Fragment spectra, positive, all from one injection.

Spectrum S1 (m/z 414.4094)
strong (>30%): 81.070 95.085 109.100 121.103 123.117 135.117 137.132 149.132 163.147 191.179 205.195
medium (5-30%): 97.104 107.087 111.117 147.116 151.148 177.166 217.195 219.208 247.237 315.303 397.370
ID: Ion formula C29H52N+; adduct and structure open. Confidence 0.99. Eluted at 964 s.
Assigned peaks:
81.070 = C6H9+
95.085 = C7H11+
109.100 = C8H13+
111.117 = C8H15+
121.103 = C9H13+
123.117 = C9H15+
135.117 = C10H15+
137.132 = C10H17+
147.116 = C11H15+
149.132 = C11H17+
151.148 = C11H19+
163.147 = C12H19+
191.179 = C14H23+
205.195 = C15H25+
217.195 = C16H25+ (C13H27N lost)
219.208 = C16H27+ (C13H25N lost)
315.303 = C23H39+ (C6H13N lost)

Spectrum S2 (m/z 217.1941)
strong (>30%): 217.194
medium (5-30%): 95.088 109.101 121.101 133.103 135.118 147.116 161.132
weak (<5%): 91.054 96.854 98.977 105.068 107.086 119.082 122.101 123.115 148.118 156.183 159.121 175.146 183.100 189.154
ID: Ion formula C16H25+; adduct and structure open. Confidence 1.00. Eluted at 965 s.
Assigned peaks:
91.054 = C7H7+ (C9H18 lost)
105.068 = C8H9+ (C8H16 lost)
107.086 = C8H11+ (C8H14 lost)
109.101 = C8H13+ (C8H12 lost)
121.101 = C9H13+ (C7H12 lost)
123.115 = C9H15+ (C7H10 lost)
135.118 = C10H15+ (C6H10 lost)
147.116 = C11H15+ (C5H10 lost)
161.132 = C12H17+ (C4H8 lost)
175.146 = C13H19+ (C3H6 lost)
217.194 = C16H25+ (precursor)

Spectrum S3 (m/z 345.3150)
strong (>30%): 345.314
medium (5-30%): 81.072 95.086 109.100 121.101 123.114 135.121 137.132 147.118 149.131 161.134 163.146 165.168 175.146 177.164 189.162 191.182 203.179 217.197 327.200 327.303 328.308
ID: Ion formula C24H41O+; adduct and structure open. Confidence 0.99. Eluted at 969 s.
Assigned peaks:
95.086 = C7H11+
109.100 = C8H13+
121.101 = C9H13+
137.132 = C10H17+
147.118 = C11H15+ (C13H26O lost)
149.131 = C11H17+ (C13H24O lost)
163.146 = C12H19+ (C12H22O lost)
175.146 = C13H19+ (C11H22O lost)
177.164 = C13H21+ (C11H20O lost)
189.162 = C14H21+ (C10H20O lost)
203.179 = C15H23+ (C9H18O lost)
327.303 = C24H39+ (H2O lost)
345.314 = C24H41O+ (precursor)

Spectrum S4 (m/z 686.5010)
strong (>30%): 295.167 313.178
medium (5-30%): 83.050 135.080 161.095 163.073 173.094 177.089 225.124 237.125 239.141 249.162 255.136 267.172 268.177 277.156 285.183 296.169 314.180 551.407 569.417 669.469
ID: C41H68NO7+; most likely C41H64O7 as [M+NH4]+. No structure assigned. Confidence 0.99. Eluted at 998 s.
Assigned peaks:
83.050 = C5H7O+
135.080 = C9H11O+
161.095 = C11H13O+
163.073 = C10H11O2+
173.094 = C12H13O+
177.089 = C11H13O2+
225.124 = C16H17O+
237.125 = C17H17O+
239.141 = C17H19O+
249.162 = C19H21+
255.136 = C17H19O2+
267.172 = C19H23O+
277.156 = C20H21O+
285.183 = C19H25O2+
295.167 = C20H23O2+
313.178 = C20H25O3+
551.407 = C36H55O4+ (C5H13NO3 lost)
569.417 = C36H57O5+ (C5H11NO2 lost)
669.469 = C41H65O7+ (NH3 lost)

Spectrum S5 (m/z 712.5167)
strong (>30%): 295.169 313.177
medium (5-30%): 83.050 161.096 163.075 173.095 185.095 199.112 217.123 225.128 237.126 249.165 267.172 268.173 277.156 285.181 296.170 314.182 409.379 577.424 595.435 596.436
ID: C43H70NO7+; most likely C43H66O7 as [M+NH4]+. No structure assigned. Confidence 0.97. Eluted at 1010 s.
Assigned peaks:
83.050 = C5H7O+
161.096 = C11H13O+
163.075 = C10H11O2+
173.095 = C12H13O+
185.095 = C13H13O+
199.112 = C14H15O+
217.123 = C14H17O2+
225.128 = C16H17O+
237.126 = C17H17O+
249.165 = C19H21+
267.172 = C19H23O+
277.156 = C20H21O+
285.181 = C19H25O2+
295.169 = C20H23O2+
313.177 = C20H25O3+
409.379 = C30H49+
577.424 = C38H57O4+ (C5H13NO3 lost)
595.435 = C38H59O5+ (C5H11NO2 lost)

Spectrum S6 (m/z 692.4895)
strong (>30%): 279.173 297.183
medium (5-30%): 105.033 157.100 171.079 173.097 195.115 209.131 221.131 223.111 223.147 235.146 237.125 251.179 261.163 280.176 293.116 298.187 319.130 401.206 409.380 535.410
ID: C43H66NO6+; most likely C43H62O6 as [M+NH4]+. No structure assigned. Likely class: Prenol lipids. Confidence 0.96. Eluted at 1020 s.
Assigned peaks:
105.033 = C7H5O+
157.100 = C12H13+
171.079 = C12H11O+
173.097 = C12H13O+
195.115 = C15H15+
209.131 = C16H17+
221.131 = C17H17+
223.111 = C16H15O+
223.147 = C17H19+
235.146 = C18H19+
237.125 = C17H17O+
251.179 = C19H23+
261.163 = C20H21+
279.173 = C20H23O+
293.116 = C19H17O3+
297.183 = C20H25O2+
319.130 = C21H19O3+
409.380 = C30H49+
535.410 = C36H55O3+ (C7H11NO3 lost)

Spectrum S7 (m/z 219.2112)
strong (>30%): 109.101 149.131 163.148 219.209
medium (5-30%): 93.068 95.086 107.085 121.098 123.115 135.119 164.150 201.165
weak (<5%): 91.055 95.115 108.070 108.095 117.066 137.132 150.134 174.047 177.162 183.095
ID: Ion formula C16H27+; adduct and structure open. Confidence 1.00. Eluted at 1029 s.
Assigned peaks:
93.068 = C7H9+ (C9H18 lost)
95.086 = C7H11+ (C9H16 lost)
107.085 = C8H11+ (C8H16 lost)
109.101 = C8H13+ (C8H14 lost)
123.115 = C9H15+ (C7H12 lost)
137.132 = C10H17+ (C6H10 lost)
149.131 = C11H17+ (C5H10 lost)
163.148 = C12H19+ (C4H8 lost)
177.162 = C13H21+ (C3H6 lost)
219.209 = C16H27+ (precursor)

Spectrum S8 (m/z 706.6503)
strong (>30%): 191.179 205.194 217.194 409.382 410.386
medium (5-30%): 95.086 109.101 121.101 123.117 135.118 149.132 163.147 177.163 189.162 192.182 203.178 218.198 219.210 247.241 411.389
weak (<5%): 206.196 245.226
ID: C48H84NO2+; most likely C48H80O2 as [M+NH4]+. No structure assigned. Likely class: Prenol lipids. Confidence 0.97. Eluted at 1032 s.
Chance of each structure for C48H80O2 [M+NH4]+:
CCCCCC=CCC=CCCCCCCCC(=O)OC1CCC2(C)C3=C(CCC2C1(C)C)C1(C)CCC(C(C)CCC=C(C)C)C1(C)CC3: 36%
C=C(C)C1CCC2(C)CCC3(C)C(CCC4C5(C)CCC(OC(=O)CC=CCCCCCCCC=CCCCCC)C(C)(C)C5CCC43C)C12: 10%
something else: 54%
Assigned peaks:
95.086 = C7H11+
109.101 = C8H13+
121.101 = C9H13+
123.117 = C9H15+
135.118 = C10H15+
149.132 = C11H17+
163.147 = C12H19+
177.163 = C13H21+
189.162 = C14H21+
191.179 = C14H23+
203.178 = C15H23+
205.194 = C15H25+
217.194 = C16H25+
219.210 = C16H27+
245.226 = C18H29+
247.241 = C18H31+
409.382 = C30H49+

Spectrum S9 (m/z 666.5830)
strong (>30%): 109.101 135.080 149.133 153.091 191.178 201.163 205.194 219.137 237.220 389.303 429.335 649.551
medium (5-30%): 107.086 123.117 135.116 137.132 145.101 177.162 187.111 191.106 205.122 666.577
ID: C44H76NO3+; most likely C44H72O3 as [M+NH4]+. No structure assigned. Confidence 0.92. Eluted at 1035 s.
Chance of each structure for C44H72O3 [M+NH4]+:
CCCCCCCCCCCCCCCC(=O)Oc1cc2c(c(C)c1C)OC(C)(CCC=C(C)CCC=C(C)CCC=C(C)C)CC2 (in silico): 9%
CCCCCCCCCCCCCCC(=O)Oc1c(C)c(C)c2c(c1C)CCC(C)(CCC=C(C)CCC=C(C)CCC=C(C)C)O2 (in silico): 4%
CCCCCCCCCCCCCCCC(=O)Oc1cc(C)c2c(c1C)CCC(C)(CCC=C(C)CCC=C(C)CCC=C(C)C)O2 (in silico): 3%
something else: 84%
Assigned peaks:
107.086 = C8H11+
109.101 = C8H13+
123.117 = C9H15+
135.080 = C9H11O+
135.116 = C10H15+
137.132 = C10H17+
145.101 = C11H13+
149.133 = C11H17+
153.091 = C9H13O2+
177.162 = C13H21+
187.111 = C13H15O+
191.106 = C12H15O2+
191.178 = C14H23+
201.163 = C15H21+
205.122 = C13H17O2+
205.194 = C15H25+
219.137 = C14H19O2+
237.220 = C16H29O+
389.303 = C25H41O3+
429.335 = C28H45O3+
649.551 = C44H73O3+ (NH3 lost)
666.577 = C44H76NO3+ (precursor)

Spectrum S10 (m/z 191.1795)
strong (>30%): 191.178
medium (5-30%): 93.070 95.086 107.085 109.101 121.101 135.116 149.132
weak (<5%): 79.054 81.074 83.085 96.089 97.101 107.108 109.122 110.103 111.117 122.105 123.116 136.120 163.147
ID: Ion formula C14H23+; adduct and structure open. Confidence 1.00. Eluted at 1039 s.
Assigned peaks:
83.085 = C6H11+ (C8H12 lost)
93.070 = C7H9+ (C7H14 lost)
95.086 = C7H11+ (C7H12 lost)
97.101 = C7H13+ (C7H10 lost)
107.085 = C8H11+ (C6H12 lost)
109.101 = C8H13+ (C6H10 lost)
111.117 = C8H15+ (C6H8 lost)
121.101 = C9H13+ (C5H10 lost)
123.116 = C9H15+ (C5H8 lost)
135.116 = C10H15+ (C4H8 lost)
149.132 = C11H17+ (C3H6 lost)
191.178 = C14H23+ (precursor)

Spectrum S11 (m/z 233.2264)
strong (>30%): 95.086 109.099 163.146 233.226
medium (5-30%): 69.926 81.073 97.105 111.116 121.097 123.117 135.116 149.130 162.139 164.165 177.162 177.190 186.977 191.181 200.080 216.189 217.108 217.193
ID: Ion formula C17H29+; adduct and structure open. Confidence 0.94. Eluted at 1044 s.
Assigned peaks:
95.086 = C7H11+ (C10H18 lost)
109.099 = C8H13+ (C9H16 lost)
111.116 = C8H15+ (C9H14 lost)
123.117 = C9H15+ (C8H14 lost)
135.116 = C10H15+ (C7H14 lost)
163.146 = C12H19+ (C5H10 lost)
177.162 = C13H21+ (C4H8 lost)
191.181 = C14H23+ (C3H6 lost)
217.193 = C16H25+ (CH4 lost)
233.226 = C17H29+ (precursor)

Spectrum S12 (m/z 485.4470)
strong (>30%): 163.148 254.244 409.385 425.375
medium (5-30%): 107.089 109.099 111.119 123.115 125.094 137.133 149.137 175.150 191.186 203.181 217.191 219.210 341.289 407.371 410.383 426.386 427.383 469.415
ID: Ion formula C32H57N2O+; adduct and structure open. Another ion of the same compound would help confirm this. Confidence 0.90. Eluted at 1048 s.
Assigned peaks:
109.099 = C8H13+
123.115 = C9H15+
125.094 = C8H13O+
137.133 = C10H17+
163.148 = C12H19+
175.150 = C13H19+
203.181 = C15H23+
219.210 = C16H27+
407.371 = C30H47+ (C2H10N2O lost)
409.385 = C30H49+ (C2H8N2O lost)
425.375 = C30H49O+ (C2H8N2 lost)
469.415 = C31H53N2O+ (CH4 lost)

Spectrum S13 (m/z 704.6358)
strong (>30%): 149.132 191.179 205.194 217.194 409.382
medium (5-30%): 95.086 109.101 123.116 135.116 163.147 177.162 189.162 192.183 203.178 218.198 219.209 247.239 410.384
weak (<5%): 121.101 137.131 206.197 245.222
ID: C48H82NO2+; most likely C48H78O2 as [M+NH4]+. No structure assigned. Likely class: Prenol lipids. Confidence 0.93. Eluted at 1049 s.
Chance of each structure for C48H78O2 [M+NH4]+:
C=C(C)C1CCC2(C)CCC3(C)C(CCC4C5(C)CCC(OC(=O)CCCCCCCC=CCC=CCC=CCC)C(C)(C)C5CCC43C)C12: 5%
CCCCCC=CCC=CCC=CCCCCC(=O)OC1CCC2(C)C3=C(CCC2C1(C)C)C1(C)CCC(C(C)CCC=C(C)C)C1(C)CC3: 4%
CCC=CCC=CCC=CCCCCCCCC(=O)OC1CCC2(C)C(CCC3(C)C2CC=C2C4C(C)C(C)CCC4(C)CCC23C)C1(C)C: 4%
something else: 87%
Assigned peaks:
95.086 = C7H11+
109.101 = C8H13+
121.101 = C9H13+
123.116 = C9H15+
135.116 = C10H15+
137.131 = C10H17+
149.132 = C11H17+
163.147 = C12H19+
177.162 = C13H21+
189.162 = C14H21+
191.179 = C14H23+
203.178 = C15H23+
205.194 = C15H25+
217.194 = C16H25+
219.209 = C16H27+
247.239 = C18H31+
409.382 = C30H49+

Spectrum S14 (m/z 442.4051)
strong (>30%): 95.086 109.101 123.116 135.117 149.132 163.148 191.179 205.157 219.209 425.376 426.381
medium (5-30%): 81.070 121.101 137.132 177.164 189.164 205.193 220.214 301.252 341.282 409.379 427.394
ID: C30H52NO+; most likely C30H48O as [M+NH4]+. No structure assigned. Confidence 0.91. Eluted at 1050 s.
Assigned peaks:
81.070 = C6H9+
95.086 = C7H11+
109.101 = C8H13+
121.101 = C9H13+
123.116 = C9H15+
135.117 = C10H15+
137.132 = C10H17+
149.132 = C11H17+
163.148 = C12H19+
177.164 = C13H21+
189.164 = C14H21+
191.179 = C14H23+
205.157 = C14H21O+
205.193 = C15H25+
219.209 = C16H27+
301.252 = C21H33O+ (C9H19N lost)
341.282 = C24H37O+ (C6H15N lost)
425.376 = C30H49O+ (NH3 lost)

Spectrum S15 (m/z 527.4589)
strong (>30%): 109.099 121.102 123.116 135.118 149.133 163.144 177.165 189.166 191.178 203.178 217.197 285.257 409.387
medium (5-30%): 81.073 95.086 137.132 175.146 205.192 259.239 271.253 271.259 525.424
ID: Ion formula C34H59N2O2+; adduct and structure open. Another ion of the same compound would help confirm this. Confidence 0.96. Eluted at 1068 s.
Assigned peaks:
95.086 = C7H11+
109.099 = C8H13+
121.102 = C9H13+
123.116 = C9H15+
137.132 = C10H17+
149.133 = C11H17+
163.144 = C7H19N2O2+
175.146 = C13H19+
177.165 = C13H21+
191.178 = C14H23+
203.178 = C15H23+
205.192 = C10H25N2O2+
217.197 = C16H25+
285.257 = C21H33+

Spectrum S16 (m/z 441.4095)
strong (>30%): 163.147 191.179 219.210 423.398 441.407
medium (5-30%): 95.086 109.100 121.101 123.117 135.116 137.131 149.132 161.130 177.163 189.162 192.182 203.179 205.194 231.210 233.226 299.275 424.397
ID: Tentative composition C31H53O+. Confidence 0.61. Eluted at 1072 s.
Assigned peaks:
95.086 = C7H11+
109.100 = C8H13+
121.101 = C9H13+
123.117 = C9H15+
135.116 = C10H15+
137.131 = C10H17+
149.132 = C11H17+
161.130 = C12H17+
163.147 = C12H19+
177.163 = C13H21+
189.162 = C14H21+
191.179 = C14H23+
203.179 = C15H23+
205.194 = C15H25+
219.210 = C16H27+
231.210 = C17H27+
233.226 = C17H29+
299.275 = C22H35+ (C9H18O lost)
423.398 = C31H51+ (H2O lost)
441.407 = C31H53O+ (precursor)

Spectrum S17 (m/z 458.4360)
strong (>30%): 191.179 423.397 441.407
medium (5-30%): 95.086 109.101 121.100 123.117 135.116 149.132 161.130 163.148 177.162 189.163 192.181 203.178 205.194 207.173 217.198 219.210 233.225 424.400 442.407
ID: Ion formula C31H56NO+; adduct and structure open. Confidence 0.98. Eluted at 1073 s.
Assigned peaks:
95.086 = C7H11+
109.101 = C8H13+
121.100 = C9H13+
123.117 = C9H15+
135.116 = C10H15+
149.132 = C11H17+
163.148 = C12H19+
177.162 = C13H21+
189.163 = C14H21+
191.179 = C14H23+
203.178 = C15H23+
205.194 = C15H25+
207.173 = C14H23O+
219.210 = C16H27+
233.225 = C17H29+
423.397 = C31H51+ (H2O + NH3 lost)
441.407 = C31H53O+ (NH3 lost)
442.407 = C30H52NO+ (CH4 lost)

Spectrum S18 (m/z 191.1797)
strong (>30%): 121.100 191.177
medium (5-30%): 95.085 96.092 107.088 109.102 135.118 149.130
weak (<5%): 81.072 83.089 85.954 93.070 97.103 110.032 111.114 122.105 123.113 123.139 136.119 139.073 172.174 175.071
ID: Ion formula C14H23+; adduct and structure open. Confidence 1.00. Eluted at 1073 s.
Assigned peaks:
95.085 = C7H11+ (C7H12 lost)
97.103 = C7H13+ (C7H10 lost)
109.102 = C8H13+ (C6H10 lost)
121.100 = C9H13+ (C5H10 lost)
135.118 = C10H15+ (C4H8 lost)
149.130 = C11H17+ (C3H6 lost)
191.177 = C14H23+ (precursor)

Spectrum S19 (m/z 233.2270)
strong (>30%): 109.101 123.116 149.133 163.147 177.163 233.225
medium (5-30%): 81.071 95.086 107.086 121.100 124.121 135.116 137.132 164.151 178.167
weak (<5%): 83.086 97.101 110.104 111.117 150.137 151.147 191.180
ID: Ion formula C17H29+; adduct and structure open. Confidence 1.00. Eluted at 1077 s.
Assigned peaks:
81.071 = C6H9+ (C11H20 lost)
83.086 = C6H11+ (C11H18 lost)
95.086 = C7H11+ (C10H18 lost)
97.101 = C7H13+ (C10H16 lost)
107.086 = C8H11+ (C9H18 lost)
109.101 = C8H13+ (C9H16 lost)
121.100 = C9H13+ (C8H16 lost)
123.116 = C9H15+ (C8H14 lost)
135.116 = C10H15+ (C7H14 lost)
137.132 = C10H17+ (C7H12 lost)
149.133 = C11H17+ (C6H12 lost)
151.147 = C11H19+ (C6H10 lost)
163.147 = C12H19+ (C5H10 lost)
177.163 = C13H21+ (C4H8 lost)
191.180 = C14H23+ (C3H6 lost)
233.225 = C17H29+ (precursor)

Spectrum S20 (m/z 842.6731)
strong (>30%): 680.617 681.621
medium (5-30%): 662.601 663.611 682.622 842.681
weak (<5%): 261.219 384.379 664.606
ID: Ion formula C48H92NO10+; adduct and structure open. Confidence 0.96. Eluted at 1084 s.
Assigned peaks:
662.601 = C42H80NO4+ (C6H12O6 lost)
663.611 = C46H79O2+ (C2H13NO8 lost)
680.617 = C42H82NO5+ (C6H10O5 lost)

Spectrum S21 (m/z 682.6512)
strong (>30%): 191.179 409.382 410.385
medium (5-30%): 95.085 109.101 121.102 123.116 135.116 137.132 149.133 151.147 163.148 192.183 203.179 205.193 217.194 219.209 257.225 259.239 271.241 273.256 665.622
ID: C46H84NO2+; most likely C46H80O2 as [M+NH4]+. No structure assigned. Confidence 0.93. Eluted at 1093 s.
Assigned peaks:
95.085 = C7H11+
109.101 = C8H13+
121.102 = C9H13+
123.116 = C9H15+
135.116 = C10H15+
137.132 = C10H17+
149.133 = C11H17+
151.147 = C11H19+
163.148 = C12H19+
191.179 = C14H23+
203.179 = C15H23+
205.193 = C15H25+
217.194 = C16H25+
219.209 = C16H27+
257.225 = C19H29+
259.239 = C19H31+
271.241 = C20H31+
273.256 = C20H33+
409.382 = C30H49+
665.622 = C46H81O2+ (NH3 lost)

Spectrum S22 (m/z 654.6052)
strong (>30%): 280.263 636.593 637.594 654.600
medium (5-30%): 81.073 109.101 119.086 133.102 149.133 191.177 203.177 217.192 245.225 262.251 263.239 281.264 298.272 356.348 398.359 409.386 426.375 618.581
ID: C40H80NO5+; most likely C40H79NO5 as [M+H]+. No structure assigned. Likely class: Sphingolipids. Confidence 0.93. Eluted at 1154 s.
Assigned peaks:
109.101 = C8H13+
119.086 = C9H11+
133.102 = C10H13+
149.133 = C11H17+
191.177 = C14H23+
203.177 = C15H23+
217.192 = C16H25+
245.225 = C18H29+
262.251 = C18H32N+
263.239 = C18H31O+
280.263 = C18H34NO+
298.272 = C18H36NO2+
356.348 = C22H46NO2+
398.359 = C24H48NO3+
618.581 = C40H76NO3+ (2 H2O lost)
636.593 = C40H78NO4+ (H2O lost)
654.600 = C40H80NO5+ (precursor)

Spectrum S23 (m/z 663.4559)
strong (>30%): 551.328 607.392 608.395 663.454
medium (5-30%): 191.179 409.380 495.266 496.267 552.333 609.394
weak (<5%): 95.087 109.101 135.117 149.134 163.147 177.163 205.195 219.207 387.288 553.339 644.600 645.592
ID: Formula C42H63O4P, ion [M+H]+. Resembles Tris(2,4-di-tert-butylphenyl)phosphate (CC(C)(C)c1ccc(OP(=O)(Oc2ccc(C(C)(C)C)cc2C(C)(C)C)Oc2ccc(C(C)(C)C)cc2C(C)(C)C)c(C(C)(C)C)c1) but not peak for peak; possibly an isomer. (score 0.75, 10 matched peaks). Eluted at 1156 s.
Assigned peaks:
495.266 = C30H40O4P+ (C12H24 lost)
551.328 = C34H48O4P+ (C8H16 lost)
607.392 = C38H56O4P+ (C4H8 lost)
663.454 = C42H64O4P+ (precursor)

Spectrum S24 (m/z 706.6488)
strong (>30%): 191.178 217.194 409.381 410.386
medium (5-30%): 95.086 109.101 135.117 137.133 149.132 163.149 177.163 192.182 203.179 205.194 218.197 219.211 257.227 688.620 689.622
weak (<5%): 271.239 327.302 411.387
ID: C48H84NO2+; most likely C48H80O2 as [M+NH4]+. No structure assigned. Confidence 0.96. Eluted at 1176 s.
Chance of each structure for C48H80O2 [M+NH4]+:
CCCCCC=CCC=CCCCCCCCC(=O)OC1CCC2(C)C3=C(CCC2C1(C)C)C1(C)CCC(C(C)CCC=C(C)C)C1(C)CC3: 36%
C=C(C)C1CCC2(C)CCC3(C)C(CCC4C5(C)CCC(OC(=O)CC=CCCCCCCCC=CCCCCC)C(C)(C)C5CCC43C)C12: 10%
something else: 54%
Assigned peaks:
95.086 = C7H11+
109.101 = C8H13+
135.117 = C10H15+
137.133 = C10H17+
149.132 = C11H17+
163.149 = C12H19+
177.163 = C13H21+
191.178 = C14H23+
203.179 = C15H23+
205.194 = C15H25+
217.194 = C16H25+
219.211 = C16H27+
257.227 = C19H29+
271.239 = C20H31+
327.302 = C24H39+
409.381 = C30H49+
689.622 = C48H81O2+ (NH3 lost)

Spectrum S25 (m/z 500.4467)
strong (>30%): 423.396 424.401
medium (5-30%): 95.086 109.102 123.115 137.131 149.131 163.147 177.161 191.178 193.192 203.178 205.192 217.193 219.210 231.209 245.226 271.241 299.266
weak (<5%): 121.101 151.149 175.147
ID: C33H58NO2+; most likely C33H54O2 as [M+NH4]+. No structure assigned. Confidence 0.96. Eluted at 1181 s.
Assigned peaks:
95.086 = C7H11+
109.102 = C8H13+
121.101 = C9H13+
123.115 = C9H15+
137.131 = C10H17+
149.131 = C11H17+
151.149 = C11H19+
163.147 = C12H19+
175.147 = C13H19+
191.178 = C14H23+
193.192 = C14H25+
203.178 = C15H23+
205.192 = C15H25+
217.193 = C16H25+
219.210 = C16H27+
231.209 = C17H27+
245.226 = C18H29+
271.241 = C20H31+
423.396 = C31H51+ (C2H7NO2 lost)

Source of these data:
Organism: Euphorbia peplus
Mass spectrometer: Maxis II q-TOF
Preparation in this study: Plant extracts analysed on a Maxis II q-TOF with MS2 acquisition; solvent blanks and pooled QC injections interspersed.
Study: Various plant parts
